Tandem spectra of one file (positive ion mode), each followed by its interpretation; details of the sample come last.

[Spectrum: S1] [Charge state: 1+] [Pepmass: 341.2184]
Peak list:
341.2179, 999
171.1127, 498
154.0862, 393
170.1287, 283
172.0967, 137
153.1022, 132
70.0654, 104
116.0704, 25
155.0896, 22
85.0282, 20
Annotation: Composition C16H29N4O4+; not identified further. Another ion of the same compound would help confirm this. RT = 26 s.
Peaks:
- 341.2179 = precursor
- 172.0967 = C8H14NO3+ (C8H15N3O lost)
- 171.1127 = C8H15N2O2+ (C8H14N2O2 lost)
- 170.1287 = C8H16N3O+ (C8H13NO3 lost)
- 154.0862 = C8H12NO2+ (C8H17N3O2 lost)
- 153.1022 = C8H13N2O+ (C8H16N2O3 lost)
- 116.0704 = C5H10NO2+
- 85.0282 = C4H5O2+
- 70.0654 = C4H8N+

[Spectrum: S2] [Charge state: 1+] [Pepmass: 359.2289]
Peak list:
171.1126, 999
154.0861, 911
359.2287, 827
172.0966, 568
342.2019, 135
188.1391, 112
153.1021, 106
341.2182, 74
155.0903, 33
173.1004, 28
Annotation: Ion C16H31N4O5+, likely [M+H]+ of C16H30N4O5; structure open. RT = 25 s.
Peaks:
- 359.2287 = precursor
- 342.2019 = C16H28N3O5+ (NH3 lost)
- 341.2182 = C16H29N4O4+ (H2O lost)
- 188.1391 = C8H18N3O2+ (C8H13NO3 lost)
- 172.0966 = C8H14NO3+ (C8H17N3O2 lost)
- 171.1126 = C8H15N2O2+ (C8H16N2O3 lost)
- 154.0861 = C8H12NO2+
- 153.1021 = C8H13N2O+

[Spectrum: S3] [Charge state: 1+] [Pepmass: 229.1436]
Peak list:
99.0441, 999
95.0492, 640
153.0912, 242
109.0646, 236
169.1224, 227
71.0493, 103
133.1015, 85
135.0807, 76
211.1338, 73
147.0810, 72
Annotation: Ion C12H21O4+, likely [M+H]+ of C12H20O4; structure open. RT = 128 s.
Peaks:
- 211.1338 = C12H19O3+ (H2O lost)
- 169.1224 = C10H17O2+ (C2H4O2 lost)
- 153.0912 = C9H13O2+ (C3H8O2 lost)
- 147.0810 = C10H11O+ (C2H10O3 lost)
- 135.0807 = C9H11O+ (C3H10O3 lost)
- 133.1015 = C10H13+ (C2H8O4 lost)
- 109.0646 = C7H9O+ (C5H12O3 lost)
- 99.0441 = C5H7O2+ (C7H14O2 lost)
- 95.0492 = C6H7O+ (C6H14O3 lost)
- 71.0493 = C4H7O+ (C8H14O3 lost)

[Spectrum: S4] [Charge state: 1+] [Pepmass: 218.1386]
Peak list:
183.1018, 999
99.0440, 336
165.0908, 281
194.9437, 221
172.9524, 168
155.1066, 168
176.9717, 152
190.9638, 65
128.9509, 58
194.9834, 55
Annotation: Ion C10H20NO4+, likely [M+NH4]+ of C10H16O4; structure open. RT = 70 s.
Peaks:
- 183.1018 = C10H15O3+ (H2O + NH3 lost)
- 165.0908 = C10H13O2+ (2 H2O + NH3 lost)
- 155.1066 = C9H15O2+ (CH5NO2 lost)
- 99.0440 = C5H7O2+ (C5H13NO2 lost)

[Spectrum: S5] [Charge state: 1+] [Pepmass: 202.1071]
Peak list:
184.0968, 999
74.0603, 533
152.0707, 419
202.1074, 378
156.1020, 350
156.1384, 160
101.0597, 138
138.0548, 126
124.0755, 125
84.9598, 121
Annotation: Composition C9H16NO4+; not identified further. RT = 32 s.
Peaks:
- 202.1074 = precursor
- 184.0968 = C9H14NO3+ (H2O lost)
- 156.1020 = C8H14NO2+ (CH2O2 lost)
- 152.0707 = C8H10NO2+ (CH6O2 lost)
- 138.0548 = C7H8NO2+ (C2H8O2 lost)
- 124.0755 = C7H10NO+ (C2H6O3 lost)
- 101.0597 = C5H9O2+ (C4H7NO2 lost)
- 74.0603 = C3H8NO+ (C6H8O3 lost)

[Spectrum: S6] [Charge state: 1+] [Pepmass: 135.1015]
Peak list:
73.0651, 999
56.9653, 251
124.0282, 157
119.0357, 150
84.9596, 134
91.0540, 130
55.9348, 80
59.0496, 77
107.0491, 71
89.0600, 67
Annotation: Ion C6H15O3+, likely [M+H]+ of C6H14O3; structure open. Likely class: Organooxygen compounds. RT = 64 s.
Ranked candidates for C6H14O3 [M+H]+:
- 2-(2-Ethoxyethoxy)ethanol, CCOCCOCCO, p=0.36
- other, p=0.64
Peaks:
- 89.0600 = C4H9O2+ (C2H6O lost)
- 73.0651 = C4H9O+ (C2H6O2 lost)
- 59.0496 = C3H7O+ (C3H8O2 lost)

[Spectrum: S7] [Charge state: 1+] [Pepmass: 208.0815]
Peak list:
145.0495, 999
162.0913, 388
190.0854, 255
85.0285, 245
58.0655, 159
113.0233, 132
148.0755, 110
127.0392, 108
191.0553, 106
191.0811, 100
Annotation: Composition C7H14NO6+; not identified further. RT = 23 s.
Peaks:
- 191.0553 = C7H11O6+ (NH3 lost)
- 145.0495 = C6H9O4+ (CH5NO2 lost)
- 127.0392 = C6H7O3+ (CH7NO3 lost)
- 113.0233 = C5H5O3+ (C2H9NO3 lost)
- 85.0285 = C4H5O2+ (C3H9NO4 lost)

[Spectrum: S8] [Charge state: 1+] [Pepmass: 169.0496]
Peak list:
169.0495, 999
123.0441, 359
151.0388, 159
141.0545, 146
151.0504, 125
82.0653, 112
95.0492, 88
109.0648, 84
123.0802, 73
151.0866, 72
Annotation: Composition C8H9O4+; not identified further. RT = 34 s.
Peaks:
- 169.0495 = precursor
- 151.0388 = C8H7O3+ (H2O lost)
- 141.0545 = C7H9O3+ (CO lost)
- 123.0441 = C7H7O2+ (CH2O2 lost)
- 95.0492 = C6H7O+ (C2H2O3 lost)

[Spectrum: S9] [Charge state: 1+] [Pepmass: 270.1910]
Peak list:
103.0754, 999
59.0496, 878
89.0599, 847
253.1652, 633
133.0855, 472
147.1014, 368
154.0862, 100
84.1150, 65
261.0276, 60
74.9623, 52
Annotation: Best structure, with high confidence: 2,5,8,11,14-Pentaoxahexadecan-16-ol, COCCOCCOCCOCCOCCO (C11H24O6, [M+NH4]+). Likely class: Organooxygen compounds. RT = 116 s.
Ranked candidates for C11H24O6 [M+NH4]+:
- 2,5,8,11,14-Pentaoxahexadecan-16-ol, COCCOCCOCCOCCOCCO, p=0.92
- other, p=0.08
Peaks:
- 253.1652 = C11H25O6+ (NH3 lost)
- 154.0862 = C8H12NO2+ (C3H16O4 lost)
- 147.1014 = C7H15O3+ from *CCOCCOCCOC
- 133.0855 = C6H13O3+ (C5H15NO3 lost)
- 103.0754 = C5H11O2+ from *CCOCCOC
- 89.0599 = C4H9O2+ (C7H19NO4 lost)
- 59.0496 = C3H7O+

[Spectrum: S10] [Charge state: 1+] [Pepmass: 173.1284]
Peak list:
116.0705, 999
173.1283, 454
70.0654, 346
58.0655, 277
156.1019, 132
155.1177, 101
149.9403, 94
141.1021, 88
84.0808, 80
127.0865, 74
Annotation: Ion C8H17N2O2+, likely [M+H]+ of C8H16N2O2; structure open. RT = 19 s.
Peaks:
- 173.1283 = precursor
- 156.1019 = C8H14NO2+ (NH3 lost)
- 155.1177 = C8H15N2O+ (H2O lost)
- 141.1021 = C7H13N2O+ (CH4O lost)
- 127.0865 = C6H11N2O+ (C2H6O lost)
- 116.0705 = C5H10NO2+ (C3H7N lost)
- 84.0808 = C5H10N+ (C3H7NO2 lost)
- 70.0654 = C4H8N+ (C4H9NO2 lost)
- 58.0655 = C3H8N+ (C5H9NO2 lost)

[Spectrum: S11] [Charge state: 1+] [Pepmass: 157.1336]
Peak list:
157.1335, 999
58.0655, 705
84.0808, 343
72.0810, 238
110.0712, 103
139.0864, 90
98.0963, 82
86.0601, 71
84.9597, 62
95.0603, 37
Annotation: Composition C8H17N2O+; not identified further. RT = 17 s.
Peaks:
- 157.1335 = precursor
- 98.0963 = C6H12N+ (C2H5NO lost)
- 95.0603 = C5H7N2+ (C3H10O lost)
- 86.0601 = C4H8NO+ (C4H9N lost)
- 84.0808 = C5H10N+ (C3H7NO lost)
- 72.0810 = C4H10N+ (C4H7NO lost)
- 58.0655 = C3H8N+ (C5H9NO lost)

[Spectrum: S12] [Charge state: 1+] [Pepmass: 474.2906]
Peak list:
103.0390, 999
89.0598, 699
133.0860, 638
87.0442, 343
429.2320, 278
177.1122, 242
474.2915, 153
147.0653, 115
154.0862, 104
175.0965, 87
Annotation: Ion C20H44NO11+, likely [M+NH4]+ of C20H40O11; structure open. RT = 158 s.
Ranked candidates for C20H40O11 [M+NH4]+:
- CCOC(=O)COCCOCCOCCOCCOCCOCCOCCOCCO (in silico), p=0.19
- other, p=0.81
Peaks:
- 474.2915 = precursor
- 429.2320 = C18H37O11+ (C2H7N lost)
- 177.1122 = C8H17O4+
- 175.0965 = C8H15O4+
- 154.0862 = C8H12NO2+
- 147.0653 = C6H11O4+
- 133.0860 = C6H13O3+
- 103.0390 = C4H7O3+
- 89.0598 = C4H9O2+
- 87.0442 = C4H7O2+

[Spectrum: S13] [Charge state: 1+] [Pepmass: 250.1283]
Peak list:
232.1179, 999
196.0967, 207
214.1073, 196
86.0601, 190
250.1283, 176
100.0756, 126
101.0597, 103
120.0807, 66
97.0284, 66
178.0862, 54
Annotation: Level 3: related to the [M+H]+ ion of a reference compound, CC(CO)NC(C=O)C(O)C(O)C(O)CO, with +C (+12.0000 Da). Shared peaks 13, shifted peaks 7. Likely C10H19NO6, observed as [M+H]+. The formula is firmer than the structure. RT = 19 s.
Peaks:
- 250.1283 = precursor
- 232.1179 = C10H18NO5+ (H2O lost)
- 214.1073 = C10H16NO4+ (2 H2O lost)
- 196.0967 = C10H14NO3+ (3 H2O lost)
- 178.0862 = C10H12NO2+ (H8O4 lost)
- 100.0756 = C5H10NO+ (C5H10O5 lost)
- 97.0284 = C5H5O2+ (C5H15NO4 lost)
- 86.0601 = C4H8NO+ (C6H12O5 lost)

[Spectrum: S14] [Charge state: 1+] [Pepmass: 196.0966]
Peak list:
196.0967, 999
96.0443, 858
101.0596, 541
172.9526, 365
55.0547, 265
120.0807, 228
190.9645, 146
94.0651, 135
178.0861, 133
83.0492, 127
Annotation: Composition C10H14NO3+; not identified further. RT = 24 s.
Peaks:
- 196.0967 = precursor
- 178.0861 = C10H12NO2+ (H2O lost)
- 120.0807 = C8H10N+ (C2H4O3 lost)
- 101.0596 = C5H9O2+ (C5H5NO lost)
- 96.0443 = C5H6NO+ (C5H8O2 lost)
- 94.0651 = C6H8N+ (C4H6O3 lost)
- 83.0492 = C5H7O+ (C5H7NO2 lost)
- 55.0547 = C4H7+ (C6H7NO3 lost)

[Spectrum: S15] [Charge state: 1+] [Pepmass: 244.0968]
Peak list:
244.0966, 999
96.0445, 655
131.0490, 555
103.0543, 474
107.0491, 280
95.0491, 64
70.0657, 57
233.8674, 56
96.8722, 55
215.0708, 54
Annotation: Composition C14H14NO3+; not identified further. RT = 125 s.
Ranked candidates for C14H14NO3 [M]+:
- 2-(3-hydroxypyridin-1-ium-1-yl)-3-phenylpropanoate, O=C(O)C(Cc1ccccc1)[n+]1cccc(O)c1, p=0.30
- other, p=0.70
Peaks:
- 244.0966 = precursor
- 215.0708 = C13H11O3+ (CH3N lost)
- 131.0490 = C9H7O+ (C5H7NO2 lost)
- 107.0491 = C7H7O+ (C7H7NO2 lost)
- 103.0543 = C8H7+ (C6H7NO3 lost)
- 96.0445 = C5H6NO+ (C9H8O2 lost)
- 95.0491 = C6H7O+ (C8H7NO2 lost)
- 70.0657 = C4H8N+ (C10H6O3 lost)

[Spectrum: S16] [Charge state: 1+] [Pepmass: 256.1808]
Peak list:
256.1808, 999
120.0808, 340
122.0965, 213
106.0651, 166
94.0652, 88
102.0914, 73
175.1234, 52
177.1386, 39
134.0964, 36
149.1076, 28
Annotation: Composition C16H22N3+; not identified further. RT = 149 s.
Peaks:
- 256.1808 = precursor
- 177.1386 = C11H17N2+ (C5H5N lost)
- 175.1234 = C11H15N2+ (C5H7N lost)
- 149.1076 = C9H13N2+ (C7H9N lost)
- 134.0964 = C9H12N+ (C7H10N2 lost)
- 122.0965 = C8H12N+ (C8H10N2 lost)
- 120.0808 = C8H10N+ (C8H12N2 lost)
- 106.0651 = C7H8N+ (C9H14N2 lost)
- 94.0652 = C6H8N+ (C10H14N2 lost)

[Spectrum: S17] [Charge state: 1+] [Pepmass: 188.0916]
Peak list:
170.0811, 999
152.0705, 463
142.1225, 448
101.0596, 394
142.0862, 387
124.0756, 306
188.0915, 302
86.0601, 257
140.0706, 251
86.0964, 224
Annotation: Composition C8H14NO4+; not identified further. RT = 27 s.
Peaks:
- 188.0915 = precursor
- 170.0811 = C8H12NO3+ (H2O lost)
- 152.0705 = C8H10NO2+ (2 H2O lost)
- 142.0862 = C7H12NO2+ (CH2O2 lost)
- 140.0706 = C7H10NO2+ (CH4O2 lost)
- 124.0756 = C7H10NO+ (CH2O2 + H2O lost)
- 101.0596 = C5H9O2+ (C3H5NO2 lost)
- 86.0964 = C5H12N+ (C3H2O4 lost)
- 86.0601 = C4H8NO+ (C4H6O3 lost)

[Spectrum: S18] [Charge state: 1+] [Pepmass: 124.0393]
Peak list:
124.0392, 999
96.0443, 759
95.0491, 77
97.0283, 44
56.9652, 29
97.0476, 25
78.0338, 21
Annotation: Composition C6H6NO2+; not identified further. RT = 21 s.
Peaks:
- 124.0392 = precursor
- 97.0283 = C5H5O2+ (HCN lost)
- 96.0443 = C5H6NO+ (CO lost)

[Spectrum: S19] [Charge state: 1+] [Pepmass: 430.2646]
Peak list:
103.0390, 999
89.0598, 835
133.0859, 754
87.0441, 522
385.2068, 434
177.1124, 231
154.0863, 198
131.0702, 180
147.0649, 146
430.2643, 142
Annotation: Ion C18H40NO10+, likely [M+NH4]+ of C18H36O10; structure open. RT = 147 s.
Ranked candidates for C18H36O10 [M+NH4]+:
- CCOC(=O)COCCOCCOCCOCCOCCOCCOCCO, p=0.35
- COC(=O)CCOCCOCCOCCOCCOCCOCCOCCO, p=0.13
- other, p=0.52
Peaks:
- 430.2643 = precursor
- 385.2068 = C16H33O10+ (C2H7N lost)
- 177.1124 = C8H17O4+
- 154.0863 = C8H12NO2+
- 147.0649 = C6H11O4+
- 133.0859 = C6H13O3+
- 131.0702 = C6H11O3+
- 103.0390 = C4H7O3+
- 89.0598 = C4H9O2+
- 87.0441 = C4H7O2+

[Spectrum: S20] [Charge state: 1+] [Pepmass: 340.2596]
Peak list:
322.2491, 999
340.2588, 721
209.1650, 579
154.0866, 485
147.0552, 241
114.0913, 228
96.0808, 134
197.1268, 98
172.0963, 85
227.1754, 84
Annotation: Ion C18H34N3O3+, likely [M+H]+ of C18H33N3O3; structure open. RT = 147 s.
Ranked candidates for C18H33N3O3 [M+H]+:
- O=C1CCCCCNC(=O)CCCCCNC(=O)CCCCCN1, p=0.49
- 1-[4,6-bis(1-hydroxypentyl)-1,3,5-triazin-2-yl]pentan-1-ol, CCCCC(O)c1nc(C(O)CCCC)nc(C(O)CCCC)n1, p=0.05
- other, p=0.46
Peaks:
- 340.2588 = precursor
- 322.2491 = C18H32N3O2+ (H2O lost)
- 227.1754 = C12H23N2O2+ (C6H11NO lost)
- 209.1650 = C12H21N2O+ (C6H13NO2 lost)
- 172.0963 = C8H14NO3+ (C10H20N2 lost)
- 154.0866 = C8H12NO2+ (C10H22N2O lost)
- 147.0552 = C8H7N2O+ (C10H27NO2 lost)
- 114.0913 = C6H12NO+
- 96.0808 = C6H10N+

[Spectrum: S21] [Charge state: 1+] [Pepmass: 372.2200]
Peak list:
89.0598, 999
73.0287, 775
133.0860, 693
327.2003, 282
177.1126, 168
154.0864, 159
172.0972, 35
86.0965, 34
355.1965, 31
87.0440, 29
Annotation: Ion C15H34NO9+, likely [M+NH4]+ of C15H30O9; structure open. Likely class: Carboxylic acids and derivatives. RT = 156 s.
Ranked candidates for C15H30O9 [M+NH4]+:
- O=COCCOCCOCCOCCOCCOCCOCCO (in silico), p=0.22
- O=C(O)CCOCCOCCOCCOCCOCCOCCO, p=0.05
- other, p=0.73
Peaks:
- 327.2003 = C14H31O8+ (CH3NO lost)
- 177.1126 = C8H17O4+ (C7H17NO5 lost)
- 154.0864 = C8H12NO2+
- 133.0860 = C6H13O3+
- 89.0598 = C4H9O2+
- 73.0287 = C3H5O2+

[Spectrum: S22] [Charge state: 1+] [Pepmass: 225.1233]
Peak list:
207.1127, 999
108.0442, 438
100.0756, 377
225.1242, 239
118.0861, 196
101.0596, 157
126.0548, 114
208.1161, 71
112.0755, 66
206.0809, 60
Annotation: Composition C11H17N2O3+; not identified further. RT = 27 s.
Peaks:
- 225.1242 = precursor
- 207.1127 = C11H15N2O2+ (H2O lost)
- 126.0548 = C6H8NO2+ (C5H9NO lost)
- 118.0861 = C5H12NO2+ (C6H5NO lost)
- 112.0755 = C6H10NO+ (C5H7NO2 lost)
- 108.0442 = C6H6NO+ (C5H11NO2 lost)
- 101.0596 = C5H9O2+ (C6H8N2O lost)
- 100.0756 = C5H10NO+ (C6H7NO2 lost)

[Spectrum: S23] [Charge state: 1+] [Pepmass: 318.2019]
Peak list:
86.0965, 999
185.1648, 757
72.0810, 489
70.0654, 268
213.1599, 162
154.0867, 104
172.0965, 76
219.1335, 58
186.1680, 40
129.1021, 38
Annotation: Ion C14H28N3O5+, likely [M+H]+ of C14H27N3O5; structure open. Likely class: Polypeptides. RT = 28 s.
Ranked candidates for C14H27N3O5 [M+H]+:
- Val-Ile-Ser, CCC(C)C(NC(=O)C(N)C(C)C)C(=O)NC(CO)C(=O)O, p=0.13
- Val-Leu-Ser, CC(C)CC(NC(=O)C(N)C(C)C)C(=O)NC(CO)C(=O)O, p=0.06
- Ile-Val-Ser, CCC(C)C(N)C(=O)NC(C(=O)NC(CO)C(=O)O)C(C)C, p=0.06
- Leu-Val-Ser, CC(C)CC(N)C(=O)NC(C(=O)NC(CO)C(=O)O)C(C)C, p=0.03
- other, p=0.72
Peaks:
- 219.1335 = C9H19N2O4+ (C5H9NO lost)
- 213.1599 = C11H21N2O2+ (C3H7NO3 lost)
- 185.1648 = C10H21N2O+ (C4H7NO4 lost)
- 172.0965 = C8H14NO3+ (C6H14N2O2 lost)
- 154.0867 = C8H12NO2+ (C6H16N2O3 lost)
- 86.0965 = C5H12N+
- 72.0810 = C4H10N+
- 70.0654 = C4H8N+

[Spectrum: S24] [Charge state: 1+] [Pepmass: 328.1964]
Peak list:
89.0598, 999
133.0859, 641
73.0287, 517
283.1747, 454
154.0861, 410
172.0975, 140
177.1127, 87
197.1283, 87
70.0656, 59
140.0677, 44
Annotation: Composition C13H30NO8+; not identified further. Likely class: Carboxylic acids and derivatives. RT = 142 s.
Peaks:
- 283.1747 = C12H27O7+ (CH3NO lost)
- 177.1127 = C8H17O4+ (C5H13NO4 lost)
- 172.0975 = C8H14NO3+ (C5H16O5 lost)
- 154.0861 = C8H12NO2+ (C5H18O6 lost)
- 133.0859 = C6H13O3+ (C7H17NO5 lost)
- 89.0598 = C4H9O2+
- 73.0287 = C3H5O2+

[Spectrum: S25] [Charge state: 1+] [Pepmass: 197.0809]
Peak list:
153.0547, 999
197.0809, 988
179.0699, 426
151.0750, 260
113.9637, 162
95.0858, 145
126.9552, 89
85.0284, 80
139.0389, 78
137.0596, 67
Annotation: Ion C10H13O4+, likely [M+H]+ of C10H12O4; structure open. RT = 150 s.
Ranked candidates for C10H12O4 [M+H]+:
- Cc1cc2c(c(=O)o1)C(C)CC(O)O2, p=0.41
- CC1OC=C2C(=O)OCCC2C1C=O, p=0.04
- Cc1cc(=O)c2c(o1)C(C)CC(O)O2 (in silico), p=0.03
- other, p=0.52
Peaks:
- 197.0809 = precursor
- 179.0699 = C10H11O3+ (H2O lost)
- 153.0547 = C8H9O3+ (C2H4O lost)
- 151.0750 = C9H11O2+ (CH2O2 lost)
- 139.0389 = C7H7O3+ (C3H6O lost)
- 137.0596 = C8H9O2+ (C2H4O2 lost)
- 95.0858 = C7H11+ (C3H2O4 lost)
- 85.0284 = C4H5O2+ (C6H8O2 lost)

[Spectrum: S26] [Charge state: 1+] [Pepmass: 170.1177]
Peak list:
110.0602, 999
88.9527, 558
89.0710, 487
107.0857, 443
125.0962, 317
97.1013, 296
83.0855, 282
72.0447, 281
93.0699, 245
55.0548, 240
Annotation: Composition C9H16NO2+; not identified further. Another ion of the same compound would help confirm this. RT = 153 s.
Peaks:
- 125.0962 = C8H13O+ (CH3NO lost)
- 110.0602 = C6H8NO+ (C3H8O lost)
- 107.0857 = C8H11+ (CH5NO2 lost)
- 97.1013 = C7H13+ (C2H3NO2 lost)
- 93.0699 = C7H9+ (C2H7NO2 lost)
- 83.0855 = C6H11+ (C3H5NO2 lost)
- 72.0447 = C3H6NO+ (C6H10O lost)
- 55.0548 = C4H7+ (C5H9NO2 lost)

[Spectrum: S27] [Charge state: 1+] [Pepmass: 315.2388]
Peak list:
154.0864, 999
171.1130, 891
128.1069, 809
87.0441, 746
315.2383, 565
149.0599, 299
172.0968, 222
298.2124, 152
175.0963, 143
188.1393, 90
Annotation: Tentative composition C15H31N4O3+. RT = 54 s.
Ranked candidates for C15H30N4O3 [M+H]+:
- 1,3-bis[(2,6-dimethylmorpholin-4-yl)methyl]urea, CC1CN(CNC(=O)NCN2CC(C)OC(C)C2)CC(C)O1, p=0.14
- other, p=0.86
Peaks:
- 315.2383 = precursor
- 298.2124 = C15H28N3O3+ (NH3 lost)
- 188.1393 = C8H18N3O2+ (C7H13NO lost)
- 172.0968 = C8H14NO3+ (C7H17N3 lost)
- 171.1130 = C8H15N2O2+ (C7H16N2O lost)
- 154.0864 = C8H12NO2+ (C7H19N3O lost)
- 149.0599 = C9H9O2+ (C6H22N4O lost)
- 128.1069 = C7H14NO+ (C8H17N3O2 lost)
- 87.0441 = C4H7O2+

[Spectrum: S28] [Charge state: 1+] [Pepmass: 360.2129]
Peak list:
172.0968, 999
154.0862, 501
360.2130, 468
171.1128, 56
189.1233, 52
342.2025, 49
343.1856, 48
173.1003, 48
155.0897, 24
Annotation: Tentative composition C16H30N3O6+. RT = 36 s.
Peaks:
- 360.2130 = precursor
- 343.1856 = C16H27N2O6+ (NH3 lost)
- 342.2025 = C16H28N3O5+ (H2O lost)
- 189.1233 = C8H17N2O3+ (C8H13NO3 lost)
- 172.0968 = C8H14NO3+ (C8H16N2O3 lost)
- 171.1128 = C8H15N2O2+ (C8H15NO4 lost)
- 154.0862 = C8H12NO2+

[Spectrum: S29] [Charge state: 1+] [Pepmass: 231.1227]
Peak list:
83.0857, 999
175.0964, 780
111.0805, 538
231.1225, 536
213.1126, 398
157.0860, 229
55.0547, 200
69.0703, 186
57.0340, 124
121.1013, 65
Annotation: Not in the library, but it fragments like Suberyl glycine (O=C(O)CCCCCCC(O)=NCC(=O)O) offset by -0.9952 = +CH -N. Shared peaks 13, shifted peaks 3. So [M+H]+ of C11H18O5. The link is tentative. RT = 159 s.
Peaks:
- 231.1225 = precursor
- 213.1126 = C11H17O4+ (H2O lost)
- 175.0964 = C8H15O4+ (C3H4O lost)
- 157.0860 = C8H13O3+ (C3H6O2 lost)
- 111.0805 = C7H11O+ (C4H8O4 lost)
- 83.0857 = C6H11+ (C5H8O5 lost)
- 69.0703 = C5H9+ (C6H10O5 lost)
- 55.0547 = C4H7+ (C7H12O5 lost)

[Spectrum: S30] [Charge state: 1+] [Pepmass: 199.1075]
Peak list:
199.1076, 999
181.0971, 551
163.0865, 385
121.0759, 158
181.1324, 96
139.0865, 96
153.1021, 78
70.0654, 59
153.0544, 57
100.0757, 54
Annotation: Ion C9H15N2O3+, likely [M+H]+ of C9H14N2O3; structure open. RT = 22 s.
Peaks:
- 199.1076 = precursor
- 181.0971 = C9H13N2O2+ (H2O lost)
- 163.0865 = C9H11N2O+ (2 H2O lost)
- 153.1021 = C8H13N2O+ (CH2O2 lost)
- 153.0544 = C8H9O3+ (CH6N2 lost)
- 139.0865 = C7H11N2O+ (C2H4O2 lost)
- 121.0759 = C7H9N2+ (C2H6O3 lost)
- 100.0757 = C5H10NO+ (C4H5NO2 lost)
- 70.0654 = C4H8N+ (C5H7NO3 lost)

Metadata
Source: Homo sapiens
MS platform: Q Exactive
Preparation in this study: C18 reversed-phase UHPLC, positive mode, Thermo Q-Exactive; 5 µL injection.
Time: 10:00
Method: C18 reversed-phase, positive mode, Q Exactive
Title: SEED - - part 1 Jan 2018
Tags: SEED, Human
